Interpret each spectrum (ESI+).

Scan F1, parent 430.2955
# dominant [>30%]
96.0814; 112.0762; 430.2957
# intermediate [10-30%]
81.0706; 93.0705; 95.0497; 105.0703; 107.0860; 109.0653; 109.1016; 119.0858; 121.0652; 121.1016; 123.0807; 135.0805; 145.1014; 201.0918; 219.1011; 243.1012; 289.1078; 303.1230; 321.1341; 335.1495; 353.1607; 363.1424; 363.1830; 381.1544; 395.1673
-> The ion is C26H40NO4+. Class: Prenol lipids. (p = 1.00). Observed at 491 s.
Assigned peaks: 430.2957 = precursor | 201.0918 = C13H13O2+ | 145.1014 = C11H13+ | 135.0805 = C9H11O+ | 123.0807 = C8H11O+ | 121.1016 = C9H13+ | 121.0652 = C8H9O+ | 119.0858 = C9H11+ | 112.0762 = C6H10NO+ | 109.1016 = C8H13+ | 109.0653 = C7H9O+ | 107.0860 = C8H11+ | 105.0703 = C8H9+ | 96.0814 = C6H10N+ | 95.0497 = C6H7O+ | 93.0705 = C7H9+ | 81.0706 = C6H9+

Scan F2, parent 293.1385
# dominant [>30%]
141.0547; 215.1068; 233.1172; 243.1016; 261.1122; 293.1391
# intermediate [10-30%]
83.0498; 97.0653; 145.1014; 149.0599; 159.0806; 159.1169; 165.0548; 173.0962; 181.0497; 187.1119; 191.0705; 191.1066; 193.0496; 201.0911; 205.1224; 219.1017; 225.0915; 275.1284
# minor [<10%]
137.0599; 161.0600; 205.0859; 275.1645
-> The ion is C16H21O5+. (p = 1.00). Observed at 492 s.
Assigned peaks: 293.1391 = precursor | 275.1284 = C16H19O4+ | 261.1122 = C15H17O4+ | 243.1016 = C15H15O3+ | 233.1172 = C14H17O3+ | 225.0915 = C15H13O2+ | 219.1017 = C13H15O3+ | 215.1068 = C14H15O2+ | 205.1224 = C13H17O2+ | 205.0859 = C12H13O3+ | 201.0911 = C13H13O2+ | 193.0496 = C10H9O4+ | 191.1066 = C12H15O2+ | 191.0705 = C11H11O3+ | 187.1119 = C13H15O+ | 181.0497 = C9H9O4+ | 165.0548 = C9H9O3+ | 161.0600 = C10H9O2+ | 159.1169 = C12H15+ | 159.0806 = C11H11O+ | 149.0599 = C9H9O2+ | 145.1014 = C11H13+ | 141.0547 = C7H9O3+ | 137.0599 = C8H9O2+ | 97.0653 = C6H9O+ | 83.0498 = C5H7O+

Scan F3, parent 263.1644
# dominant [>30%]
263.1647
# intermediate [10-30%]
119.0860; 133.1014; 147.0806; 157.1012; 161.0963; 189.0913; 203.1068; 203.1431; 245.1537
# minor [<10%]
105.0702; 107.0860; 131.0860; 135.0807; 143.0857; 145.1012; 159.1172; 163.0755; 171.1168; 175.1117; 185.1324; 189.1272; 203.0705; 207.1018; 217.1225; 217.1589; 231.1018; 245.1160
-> The ion is C16H23O3+. (p = 1.00). Observed at 493 s.
Assigned peaks: 263.1647 = precursor | 245.1537 = C16H21O2+ | 217.1589 = C15H21O+ | 217.1225 = C14H17O2+ | 207.1018 = C12H15O3+ | 203.1431 = C14H19O+ | 203.1068 = C13H15O2+ | 189.1272 = C13H17O+ | 189.0913 = C12H13O2+ | 185.1324 = C14H17+ | 175.1117 = C12H15O+ | 171.1168 = C13H15+ | 163.0755 = C10H11O2+ | 161.0963 = C11H13O+ | 159.1172 = C12H15+ | 157.1012 = C12H13+ | 147.0806 = C10H11O+ | 145.1012 = C11H13+ | 143.0857 = C11H11+ | 135.0807 = C9H11O+ | 133.1014 = C10H13+ | 131.0860 = C10H11+ | 119.0860 = C9H11+ | 107.0860 = C8H11+ | 105.0702 = C8H9+

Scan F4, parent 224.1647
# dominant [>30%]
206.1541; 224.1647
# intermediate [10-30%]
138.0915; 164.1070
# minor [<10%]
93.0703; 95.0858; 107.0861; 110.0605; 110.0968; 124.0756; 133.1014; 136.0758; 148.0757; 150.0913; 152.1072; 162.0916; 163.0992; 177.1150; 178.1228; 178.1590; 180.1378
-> The ion is C13H22NO2+. (p = 1.00). Observed at 494 s.
Assigned peaks: 224.1647 = precursor | 206.1541 = C13H20NO+ | 178.1228 = C11H16NO+ | 164.1070 = C10H14NO+ | 152.1072 = C9H14NO+ | 150.0913 = C9H12NO+ | 138.0915 = C8H12NO+ | 136.0758 = C8H10NO+ | 110.0968 = C7H12N+ | 110.0605 = C6H8NO+

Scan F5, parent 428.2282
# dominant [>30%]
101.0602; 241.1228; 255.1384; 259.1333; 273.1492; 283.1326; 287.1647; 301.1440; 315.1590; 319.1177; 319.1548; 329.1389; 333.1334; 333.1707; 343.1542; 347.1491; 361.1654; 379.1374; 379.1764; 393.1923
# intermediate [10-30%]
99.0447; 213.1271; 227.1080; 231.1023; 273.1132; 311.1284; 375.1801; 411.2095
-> C21H34NO8+; most likely C21H30O8 as [M+NH4]+. No structure assigned. (p = 0.96). Observed at 501 s.
Assigned peaks: 393.1923 = C21H29O7+ | 379.1764 = C20H27O7+ | 361.1654 = C20H25O6+ | 347.1491 = C19H23O6+ | 343.1542 = C20H23O5+ | 333.1707 = C19H25O5+ | 329.1389 = C19H21O5+ | 319.1548 = C18H23O5+ | 311.1284 = C19H19O4+ | 301.1440 = C18H21O4+ | 287.1647 = C18H23O3+ | 231.1023 = C14H15O3+ | 227.1080 = C15H15O2+ | 101.0602 = C5H9O2+ | 99.0447 = C5H7O2+

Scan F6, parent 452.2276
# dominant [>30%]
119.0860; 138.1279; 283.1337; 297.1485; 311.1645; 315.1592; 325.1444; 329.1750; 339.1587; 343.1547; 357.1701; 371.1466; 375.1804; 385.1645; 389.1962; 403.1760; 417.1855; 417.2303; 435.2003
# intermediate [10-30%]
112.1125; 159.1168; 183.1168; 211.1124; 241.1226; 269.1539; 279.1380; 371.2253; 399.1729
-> The ion is C23H34NO8+. Class: Prenol lipids. (p = 0.99). Observed at 508 s.
Assigned peaks: 403.1760 = C22H27O7+ | 389.1962 = C22H29O6+ | 375.1804 = C21H27O6+ | 357.1701 = C21H25O5+ | 343.1547 = C20H23O5+ | 329.1750 = C20H25O4+ | 325.1444 = C20H21O4+ | 315.1592 = C19H23O4+ | 311.1645 = C20H23O3+ | 269.1539 = C18H21O2+ | 241.1226 = C16H17O2+ | 211.1124 = C15H15O+ | 183.1168 = C14H15+ | 159.1168 = C12H15+ | 119.0860 = C9H11+

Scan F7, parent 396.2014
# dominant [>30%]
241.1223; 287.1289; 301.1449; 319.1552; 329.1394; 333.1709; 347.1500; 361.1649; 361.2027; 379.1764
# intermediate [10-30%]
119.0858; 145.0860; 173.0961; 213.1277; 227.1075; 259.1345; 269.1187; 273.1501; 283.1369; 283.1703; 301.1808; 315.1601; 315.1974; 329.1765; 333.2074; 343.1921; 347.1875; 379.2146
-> C20H30NO7+; most likely C20H26O7 as [M+NH4]+. No structure assigned. (p = 0.95). Observed at 509 s.
Assigned peaks: 379.1764 = C20H27O7+ | 361.1649 = C20H25O6+ | 347.1500 = C19H23O6+ | 333.1709 = C19H25O5+ | 329.1394 = C19H21O5+ | 319.1552 = C18H23O5+ | 315.1601 = C19H23O4+ | 301.1808 = C19H25O3+ | 301.1449 = C18H21O4+ | 287.1289 = C17H19O4+ | 283.1703 = C19H23O2+ | 273.1501 = C17H21O3+ | 269.1187 = C17H17O3+ | 259.1345 = C16H19O3+ | 213.1277 = C15H17O+ | 145.0860 = C7H13O3+ | 119.0858 = C9H11+

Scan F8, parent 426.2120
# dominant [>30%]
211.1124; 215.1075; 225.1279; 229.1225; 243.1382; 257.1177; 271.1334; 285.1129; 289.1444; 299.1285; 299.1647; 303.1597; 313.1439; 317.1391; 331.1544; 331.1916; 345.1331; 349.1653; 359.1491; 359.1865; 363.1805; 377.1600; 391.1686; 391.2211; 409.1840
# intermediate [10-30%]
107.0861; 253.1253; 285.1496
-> C21H32NO8+; most likely C21H28O8 as [M+NH4]+. No structure assigned. (p = 0.97). Observed at 513 s.
Assigned peaks: 377.1600 = C20H25O7+ | 363.1805 = C20H27O6+ | 359.1491 = C20H23O6+ | 349.1653 = C19H25O6+ | 331.1916 = C20H27O4+ | 331.1544 = C19H23O5+ | 317.1391 = C18H21O5+ | 313.1439 = C19H21O4+ | 303.1597 = C18H23O4+ | 299.1647 = C19H23O3+ | 299.1285 = C18H19O4+ | 289.1444 = C17H21O4+ | 285.1496 = C18H21O3+ | 243.1382 = C16H19O2+ | 229.1225 = C15H17O2+ | 225.1279 = C16H17O+ | 215.1075 = C14H15O2+ | 211.1124 = C15H15O+ | 107.0861 = C8H11+

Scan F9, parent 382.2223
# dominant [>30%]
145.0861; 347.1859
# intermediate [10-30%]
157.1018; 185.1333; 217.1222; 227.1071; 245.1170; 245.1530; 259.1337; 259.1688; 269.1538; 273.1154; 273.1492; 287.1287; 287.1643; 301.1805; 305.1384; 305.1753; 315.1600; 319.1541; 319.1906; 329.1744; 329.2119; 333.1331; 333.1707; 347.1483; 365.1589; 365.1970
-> C20H32NO6+; most likely C20H28O6 as [M+NH4]+. No structure assigned. (p = 0.95). Observed at 513 s.
Assigned peaks: 365.1970 = C20H29O6+ | 347.1859 = C20H27O5+ | 333.1707 = C19H25O5+ | 319.1906 = C19H27O4+ | 315.1600 = C19H23O4+ | 305.1753 = C18H25O4+ | 301.1805 = C19H25O3+ | 287.1643 = C18H23O3+ | 287.1287 = C17H19O4+ | 273.1492 = C17H21O3+ | 269.1538 = C18H21O2+ | 217.1222 = C14H17O2+ | 185.1333 = C14H17+ | 157.1018 = C12H13+ | 145.0861 = C7H13O3+

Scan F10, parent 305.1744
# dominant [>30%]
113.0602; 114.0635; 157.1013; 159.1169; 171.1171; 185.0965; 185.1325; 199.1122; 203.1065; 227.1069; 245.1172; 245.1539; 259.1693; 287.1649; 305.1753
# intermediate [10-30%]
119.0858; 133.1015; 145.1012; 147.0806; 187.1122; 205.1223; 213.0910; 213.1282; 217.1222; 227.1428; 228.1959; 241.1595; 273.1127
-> The ion is C18H25O4+. (p = 0.99). Observed at 514 s.
Assigned peaks: 305.1753 = precursor | 287.1649 = C18H23O3+ | 259.1693 = C17H23O2+ | 245.1539 = C16H21O2+ | 245.1172 = C15H17O3+ | 241.1595 = C17H21O+ | 227.1069 = C15H15O2+ | 217.1222 = C14H17O2+ | 213.1282 = C15H17O+ | 205.1223 = C13H17O2+ | 203.1065 = C13H15O2+ | 199.1122 = C14H15O+ | 187.1122 = C13H15O+ | 185.1325 = C14H17+ | 185.0965 = C13H13O+ | 171.1171 = C13H15+ | 159.1169 = C12H15+ | 157.1013 = C12H13+ | 147.0806 = C10H11O+ | 145.1012 = C11H13+ | 133.1015 = C10H13+ | 119.0858 = C9H11+ | 113.0602 = C6H9O2+

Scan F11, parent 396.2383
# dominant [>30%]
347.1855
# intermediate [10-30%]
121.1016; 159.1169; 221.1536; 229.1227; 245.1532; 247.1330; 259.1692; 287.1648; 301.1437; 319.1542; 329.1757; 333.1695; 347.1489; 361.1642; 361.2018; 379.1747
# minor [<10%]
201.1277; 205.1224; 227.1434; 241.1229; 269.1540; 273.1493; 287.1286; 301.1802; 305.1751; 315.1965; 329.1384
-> C21H34NO6+; most likely C21H30O6 as [M+NH4]+. No structure assigned. (p = 0.96). Observed at 516 s.
Assigned peaks: 361.2018 = C21H29O5+ | 347.1855 = C20H27O5+ | 329.1757 = C20H25O4+ | 319.1542 = C18H23O5+ | 315.1965 = C20H27O3+ | 305.1751 = C18H25O4+ | 301.1802 = C19H25O3+ | 301.1437 = C18H21O4+ | 287.1648 = C18H23O3+ | 269.1540 = C18H21O2+ | 247.1330 = C15H19O3+ | 221.1536 = C14H21O2+ | 205.1224 = C13H17O2+ | 201.1277 = C14H17O+ | 159.1169 = C12H15+ | 121.1016 = C9H13+

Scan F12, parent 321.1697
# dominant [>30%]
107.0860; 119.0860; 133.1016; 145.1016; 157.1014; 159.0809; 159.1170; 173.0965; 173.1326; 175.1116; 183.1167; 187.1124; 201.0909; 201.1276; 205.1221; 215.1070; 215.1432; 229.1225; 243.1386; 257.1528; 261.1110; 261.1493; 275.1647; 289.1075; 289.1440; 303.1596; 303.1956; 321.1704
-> The ion is C18H25O5+. (p = 1.00). Observed at 521 s.
Assigned peaks: 321.1704 = precursor | 303.1596 = C18H23O4+ | 289.1440 = C17H21O4+ | 275.1647 = C17H23O3+ | 261.1493 = C16H21O3+ | 243.1386 = C16H19O2+ | 229.1225 = C15H17O2+ | 215.1432 = C15H19O+ | 215.1070 = C14H15O2+ | 201.1276 = C14H17O+ | 201.0909 = C13H13O2+ | 187.1124 = C13H15O+ | 183.1167 = C14H15+ | 175.1116 = C12H15O+ | 173.1326 = C13H17+ | 159.1170 = C12H15+ | 159.0809 = C11H11O+ | 157.1014 = C12H13+ | 145.1016 = C11H13+ | 133.1016 = C10H13+ | 119.0860 = C9H11+ | 107.0860 = C8H11+

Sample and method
Source given for the study: environmental samples
MS platform: Q Exactive
Preparation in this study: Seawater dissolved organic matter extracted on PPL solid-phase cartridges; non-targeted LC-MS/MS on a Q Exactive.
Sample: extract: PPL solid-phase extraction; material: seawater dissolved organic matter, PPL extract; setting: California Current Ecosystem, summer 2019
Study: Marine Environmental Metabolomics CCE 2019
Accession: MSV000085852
